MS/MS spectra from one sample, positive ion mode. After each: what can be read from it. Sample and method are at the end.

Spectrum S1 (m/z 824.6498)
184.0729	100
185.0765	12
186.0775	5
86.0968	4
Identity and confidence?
Level 3: PC O-40:4 | C48H90NO7P | [M+H]+. Only the total of carbons and double bonds is known. Observed at 671 s. Energy setting: 25.
Assigned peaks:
- m/z 86.0968 C5H12N+
- m/z 184.0729 C5H15NO4P+

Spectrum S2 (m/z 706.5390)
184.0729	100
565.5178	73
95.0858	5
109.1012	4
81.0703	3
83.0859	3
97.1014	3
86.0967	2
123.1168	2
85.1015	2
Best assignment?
Ion formula C38H77NO8P+; adduct and structure open. Observed at 668 s. Energy setting: 25.
Assigned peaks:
- m/z 95.0858 C7H11+
- m/z 109.1012 C8H13+
- m/z 184.0729 C5H15NO4P+
- m/z 565.5178 C36H69O4+

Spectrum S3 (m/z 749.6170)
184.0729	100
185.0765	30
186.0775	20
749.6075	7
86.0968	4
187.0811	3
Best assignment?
No annotation. Observed at 667 s. Energy setting: 25.

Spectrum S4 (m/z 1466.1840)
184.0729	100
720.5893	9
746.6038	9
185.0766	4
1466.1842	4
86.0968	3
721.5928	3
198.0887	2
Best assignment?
No confident match or formula. Observed at 669 s. Energy setting: 25.

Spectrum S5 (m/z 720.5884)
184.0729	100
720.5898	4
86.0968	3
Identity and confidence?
Ion formula C40H83NO7P+; adduct and structure open. Observed at 667 s. Energy setting: 25.
Assigned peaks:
- m/z 184.0729 C5H15NO4P+
- m/z 720.5898 C40H83NO7P+ (precursor)

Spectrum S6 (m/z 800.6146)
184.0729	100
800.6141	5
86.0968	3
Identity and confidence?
Ion C45H87NO8P+, likely [M+H]+ of C45H86NO8P; structure open. Observed at 669 s. Energy setting: 25.
Assigned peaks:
- m/z 184.0729 C5H15NO4P+
- m/z 800.6141 C45H87NO8P+ (precursor)

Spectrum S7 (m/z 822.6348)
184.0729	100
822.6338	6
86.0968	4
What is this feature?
Ion C48H89NO7P+, likely [M+H]+ of C48H88NO7P; structure open. Likely class: Glycerophospholipids. Observed at 664 s. Energy setting: 25.
Assigned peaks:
- m/z 184.0729 C5H15NO4P+
- m/z 822.6338 C48H89NO7P+ (precursor)

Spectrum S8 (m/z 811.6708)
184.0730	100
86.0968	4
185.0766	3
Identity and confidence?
Lipid SM 42:3;O2 (C47H91N2O6P, [M+H]+); chains and positions are not fixed. Observed at 670 s. Energy setting: 25.
Assigned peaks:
- m/z 184.0730 C5H15NO4P+

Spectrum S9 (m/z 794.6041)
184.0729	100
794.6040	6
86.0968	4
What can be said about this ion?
Ion C46H85NO7P+, likely [M+H]+ of C46H84NO7P; structure open. Observed at 667 s. Energy setting: 25.
Assigned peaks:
- m/z 184.0729 C5H15NO4P+
- m/z 794.6040 C46H85NO7P+ (precursor)

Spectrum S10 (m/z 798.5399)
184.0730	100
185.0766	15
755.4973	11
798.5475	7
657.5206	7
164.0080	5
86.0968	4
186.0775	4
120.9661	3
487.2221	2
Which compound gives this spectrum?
Ion formula C42H82KNO8P+; adduct and structure open. Likely class: Glycerophospholipids. This ion alone may not settle the call. Observed at 671 s. Energy setting: 25.
Assigned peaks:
- m/z 755.4973 C40H77KO8P+
- m/z 798.5475 C42H82KNO8P+ (precursor)

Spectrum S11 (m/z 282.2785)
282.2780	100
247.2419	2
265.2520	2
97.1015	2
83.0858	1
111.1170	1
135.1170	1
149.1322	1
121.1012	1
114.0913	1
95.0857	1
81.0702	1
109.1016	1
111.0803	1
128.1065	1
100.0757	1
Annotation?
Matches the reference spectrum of FA 18:1 amide: C18H35NO, ion [M+H]+. Double-bond position and branching are not determined. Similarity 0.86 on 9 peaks. Observed at 664 s. Energy setting: 25.
Assigned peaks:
- m/z 83.0858 C6H11+
- m/z 95.0857 C7H11+
- m/z 97.1015 C7H13+
- m/z 111.1170 C8H15+
- m/z 114.0913 C6H12NO+
- m/z 135.1170 C10H15+
- m/z 149.1322 C11H17+
- m/z 247.2419 C18H31+
- m/z 265.2520 C18H33O+
- m/z 282.2780 C18H36NO+ (precursor)

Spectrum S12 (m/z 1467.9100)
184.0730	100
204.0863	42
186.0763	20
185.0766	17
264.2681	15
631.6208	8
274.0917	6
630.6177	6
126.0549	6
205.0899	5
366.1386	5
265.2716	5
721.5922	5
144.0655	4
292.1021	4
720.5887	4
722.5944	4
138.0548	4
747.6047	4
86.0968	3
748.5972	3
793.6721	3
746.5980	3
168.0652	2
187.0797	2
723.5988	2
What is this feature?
Unknown. Observed at 666 s. Energy setting: 25.

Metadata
Species: Homo sapiens
Mass spectrometer: ABI Sciex 6600 TripleTOF
Strain: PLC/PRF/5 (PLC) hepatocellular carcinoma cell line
Genotype: circLARP2 knockout
Material: Cultured cells
Sample: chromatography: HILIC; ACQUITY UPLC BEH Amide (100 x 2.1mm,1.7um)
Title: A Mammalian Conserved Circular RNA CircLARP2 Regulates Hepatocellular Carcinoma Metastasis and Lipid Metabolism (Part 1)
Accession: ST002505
